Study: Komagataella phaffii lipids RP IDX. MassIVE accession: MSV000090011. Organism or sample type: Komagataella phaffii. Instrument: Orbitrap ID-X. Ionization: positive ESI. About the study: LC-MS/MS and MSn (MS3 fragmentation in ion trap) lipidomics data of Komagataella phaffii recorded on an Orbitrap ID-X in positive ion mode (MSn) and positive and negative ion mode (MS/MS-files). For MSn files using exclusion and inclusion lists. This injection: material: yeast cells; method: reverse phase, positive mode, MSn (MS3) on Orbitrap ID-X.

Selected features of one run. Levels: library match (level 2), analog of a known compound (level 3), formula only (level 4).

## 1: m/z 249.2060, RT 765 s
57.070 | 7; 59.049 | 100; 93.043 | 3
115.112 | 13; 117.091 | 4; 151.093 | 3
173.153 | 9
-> Likely formula C13H28O4 ([M+H]+, ion C13H29O4+). Likely class: Organooxygen compounds.
Fragment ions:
  57.070 C4H9+
  59.049 C3H7O+
  115.112 C7H15O+
  173.153 C10H21O2+ (loss of C3H8O2)
Chance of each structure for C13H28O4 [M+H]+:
  11% Tri(propylene glycol) butyl ether, CCCCOCC(C)OCC(C)OCC(C)O
  4% 2-[2-(2-butoxypropoxy)propoxy]propan-1-ol, CCCCOC(C)COC(C)COC(C)CO
  3% 3-[3-(3-butoxypropoxy)propoxy]propan-1-ol, CCCCOCCCOCCCOCCCO
  82% other

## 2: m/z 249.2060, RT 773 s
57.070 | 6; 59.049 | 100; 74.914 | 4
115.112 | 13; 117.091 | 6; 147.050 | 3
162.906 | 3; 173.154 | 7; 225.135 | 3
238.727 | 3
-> Likely formula C13H28O4 ([M+H]+, ion C13H29O4+).
Fragment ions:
  57.070 C4H9+
  59.049 C3H7O+
  115.112 C7H15O+
  117.091 C6H13O2+
  173.154 C10H21O2+ (loss of C3H8O2)
Chance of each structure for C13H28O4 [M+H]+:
  11% Tri(propylene glycol) butyl ether, CCCCOCC(C)OCC(C)OCC(C)O
  4% 2-[2-(2-butoxypropoxy)propoxy]propan-1-ol, CCCCOC(C)COC(C)COC(C)CO
  3% 3-[3-(3-butoxypropoxy)propoxy]propan-1-ol, CCCCOCCCOCCCOCCCO
  82% other

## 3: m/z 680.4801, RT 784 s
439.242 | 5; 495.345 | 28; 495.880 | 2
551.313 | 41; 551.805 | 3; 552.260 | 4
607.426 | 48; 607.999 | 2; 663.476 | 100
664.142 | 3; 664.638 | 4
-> Ion formula C42H67NO4P+; adduct and structure open. Another ion of the same compound would help confirm this.
Fragment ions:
  607.426 C39H60O3P+ (loss of C3H7NO)
  663.476 C42H66NO3P+•

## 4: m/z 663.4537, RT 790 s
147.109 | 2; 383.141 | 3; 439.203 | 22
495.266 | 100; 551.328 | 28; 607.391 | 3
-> C42H63O4P, seen as [M+H]+. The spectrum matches Tris(2,4-di-tert-butylphenyl)phosphate, CC(C)(C)c1ccc(OP(=O)(Oc2ccc(C(C)(C)C)cc2C(C)(C)C)Oc2ccc(C(C)(C)C)cc2C(C)(C)C)c(C(C)(C)C)c1 (MSI level 2).
Fragment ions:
  439.203 C26H32O4P+
  495.266 C30H40O4P+
  551.328 C34H48O4P+
  607.391 C38H56O4P+ (loss of C4H8)

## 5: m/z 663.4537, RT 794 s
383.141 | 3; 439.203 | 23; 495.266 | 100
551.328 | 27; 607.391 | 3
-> Neutral formula C42H63O4P ([M+H]+); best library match Tris(2,4-di-tert-butylphenyl)phosphate, SMILES CC(C)(C)c1ccc(OP(=O)(Oc2ccc(C(C)(C)C)cc2C(C)(C)C)Oc2ccc(C(C)(C)C)cc2C(C)(C)C)c(C(C)(C)C)c1.
Fragment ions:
  383.141 C22H24O4P+
  439.203 C26H32O4P+
  495.266 C30H40O4P+
  551.328 C34H48O4P+
  607.391 C38H56O4P+ (loss of C4H8)

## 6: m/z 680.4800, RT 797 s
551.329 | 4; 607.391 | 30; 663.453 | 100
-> Ion formula C42H67NO4P+; adduct and structure open. Another ion of the same compound would help confirm this.
Fragment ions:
  607.391 C38H56O4P+ (loss of C4H11N)
  663.453 C42H64O4P+ (loss of NH3)

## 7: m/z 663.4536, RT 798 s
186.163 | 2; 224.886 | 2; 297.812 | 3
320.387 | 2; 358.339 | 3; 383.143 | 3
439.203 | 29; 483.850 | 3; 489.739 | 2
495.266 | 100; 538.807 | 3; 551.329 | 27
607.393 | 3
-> [M+H]+, C42H63O4P, CC(C)(C)c1ccc(OP(=O)(Oc2ccc(C(C)(C)C)cc2C(C)(C)C)Oc2ccc(C(C)(C)C)cc2C(C)(C)C)c(C(C)(C)C)c1, Tris(2,4-di-tert-butylphenyl)phosphate [level 2] Possibly an in-source product of 6.
Fragment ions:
  439.203 C26H32O4P+
  495.266 C30H40O4P+
  551.329 C34H48O4P+

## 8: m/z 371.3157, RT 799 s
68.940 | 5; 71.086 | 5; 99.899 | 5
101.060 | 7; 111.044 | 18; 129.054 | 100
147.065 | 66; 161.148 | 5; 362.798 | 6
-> Likely formula C22H42O4 ([M+H]+, ion C22H43O4+).
Fragment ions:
  71.086 C5H11+
  101.060 C5H9O2+
  111.044 C6H7O2+
  129.054 C6H9O3+
  147.065 C6H11O4+
Chance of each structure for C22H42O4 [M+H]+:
  30% Di(2-ethylhexyl) adipate, CCCCC(CC)COC(=O)CCCCC(=O)OCC(CC)CCCC
  5% bis(2,2,4-trimethylpentyl) hexanedioate, CC(C)CC(C)(C)COC(=O)CCCCC(=O)OCC(C)(C)CC(C)C
  4% Dioctyl adipate, CCCCCCCCOC(=O)CCCCC(=O)OCCCCCCCC
  61% other

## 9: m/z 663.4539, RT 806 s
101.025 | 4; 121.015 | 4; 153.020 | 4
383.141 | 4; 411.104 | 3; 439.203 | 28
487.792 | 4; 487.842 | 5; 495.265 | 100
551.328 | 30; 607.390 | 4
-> C42H63O4P, seen as [M+H]+. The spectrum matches Tris(2,4-di-tert-butylphenyl)phosphate, CC(C)(C)c1ccc(OP(=O)(Oc2ccc(C(C)(C)C)cc2C(C)(C)C)Oc2ccc(C(C)(C)C)cc2C(C)(C)C)c(C(C)(C)C)c1 (MSI level 2).
Fragment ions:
  383.141 C22H24O4P+
  439.203 C26H32O4P+
  495.265 C30H40O4P+
  551.328 C34H48O4P+
  607.390 C38H56O4P+ (loss of C4H8)

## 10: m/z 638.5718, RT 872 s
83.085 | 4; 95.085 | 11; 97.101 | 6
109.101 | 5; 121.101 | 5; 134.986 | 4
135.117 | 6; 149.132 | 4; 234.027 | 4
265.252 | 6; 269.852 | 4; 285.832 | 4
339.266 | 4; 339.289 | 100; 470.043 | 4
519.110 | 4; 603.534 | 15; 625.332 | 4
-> DG 18:1_18:1, C39H72O5, [M+NH4]+; diacylglycerol by its class-specific fragments.
Fragment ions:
  83.085 C6H11+
  95.085 C7H11+
  97.101 C7H13+
  109.101 C8H13+
  121.101 C9H13+
  135.117 C10H15+
  149.132 C11H17+
  265.252 C18H33O+
  339.289 C21H39O3+
  603.534 C39H71O4+ (loss of H2O + NH3)

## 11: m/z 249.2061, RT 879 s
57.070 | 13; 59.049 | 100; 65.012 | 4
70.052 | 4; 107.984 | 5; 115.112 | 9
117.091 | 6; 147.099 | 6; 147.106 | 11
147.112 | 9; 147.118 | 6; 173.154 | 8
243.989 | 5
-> Likely formula C13H28O4 ([M+H]+, ion C13H29O4+). Likely class: Organooxygen compounds.
Fragment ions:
  57.070 C4H9+
  59.049 C3H7O+
  115.112 C7H15O+
  117.091 C6H13O2+
  173.154 C10H21O2+ (loss of C3H8O2)
Chance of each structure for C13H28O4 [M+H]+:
  11% Tri(propylene glycol) butyl ether, CCCCOCC(C)OCC(C)OCC(C)O
  4% 2-[2-(2-butoxypropoxy)propoxy]propan-1-ol, CCCCOC(C)COC(C)COC(C)CO
  3% 3-[3-(3-butoxypropoxy)propoxy]propan-1-ol, CCCCOCCCOCCCOCCCO
  82% other

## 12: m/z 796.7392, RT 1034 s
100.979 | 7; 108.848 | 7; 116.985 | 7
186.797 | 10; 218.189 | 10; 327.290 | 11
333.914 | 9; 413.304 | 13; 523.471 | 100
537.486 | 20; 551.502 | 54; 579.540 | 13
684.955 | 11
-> triacylglycerol; TG 46:0; C49H94O6; [M+NH4]+. Only the total of carbons and double bonds is known.
Fragment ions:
  218.189 C15H24N+
  523.471 C33H63O4+
  537.486 C34H65O4+
  551.502 C35H67O4+

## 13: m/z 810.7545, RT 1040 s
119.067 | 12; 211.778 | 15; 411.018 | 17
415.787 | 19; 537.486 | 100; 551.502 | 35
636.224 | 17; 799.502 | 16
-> Lipid: TG 47:0 (C50H96O6, [M+NH4]+).
Fragment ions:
  537.486 C34H65O4+
  551.502 C35H67O4+
